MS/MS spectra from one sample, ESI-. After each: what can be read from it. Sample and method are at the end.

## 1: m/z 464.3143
464.3146/100 [C23H47NO6P- (precursor)]
403.2637/4
292.9281/2
267.2685/19
267.2349/3
239.2387/3
203.0869/59
202.1027/3
202.0788/56
201.0712/15
196.0382/21 [C5H11NO5P-]
152.9959/5 [C3H6O5P-]
140.0118/21 [C2H7NO4P-]
122.0013/3 [C2H5NO3P-]
78.9591/82 [O3P-]
-> Ion formula C23H47NO6P-; adduct and structure open. Class: Glycerophospholipids. (p = 1.00). Eluted at 0.5 min. Collision energy 40.

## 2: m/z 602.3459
528.3087/56
456.2591/3
303.2327/76 [C20H31O2-]
259.2433/6 [C19H31-]
242.0792/4
224.0699/7
204.2035/3
203.0864/100
203.0513/3
202.0788/94
202.0557/7
201.8899/3
201.0712/28
183.8423/3
152.9962/5
78.9590/15 [O3P-]
59.0138/27 [C2H3O2-]
50.0507/3
-> Ion formula C28H54NNaO9P-; adduct and structure open. Another ion of the same compound would help confirm this. (p = 0.91). Eluted at 0.5 min. Collision energy 40.

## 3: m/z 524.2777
524.2786/59 [C27H43NO7P- (precursor)]
327.2332/100 [C22H31O2-]
283.2433/43 [C21H31-]
229.1960/6 [C17H25-]
214.0489/10 [C5H13NO6P-]
203.0868/57
202.9769/2
202.0788/52
202.0560/4
201.0718/18
196.0382/19 [C5H11NO5P-]
171.0064/9 [C3H8O6P-]
152.9959/10 [C3H6O5P-]
140.0116/14 [C2H7NO4P-]
135.1178/3
96.9695/4 [H2O4P-]
78.9591/71 [O3P-]
59.0140/15 [C2H3O2-]
-> LPE 22:6, C27H44NO7P, [M-H]-; lysophosphatidylethanolamine by its class-specific fragments. Eluted at 0.6 min. Collision energy 40.

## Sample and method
MS platform: Thermo Orbitrap Exploris 120
Run type: pooled QC
Sample metadata: chromatography: HILIC; Atlantis Premier BEH Z-HILIC Column (2.1 × 100 mm, 1.7 μm); material: Colon
Data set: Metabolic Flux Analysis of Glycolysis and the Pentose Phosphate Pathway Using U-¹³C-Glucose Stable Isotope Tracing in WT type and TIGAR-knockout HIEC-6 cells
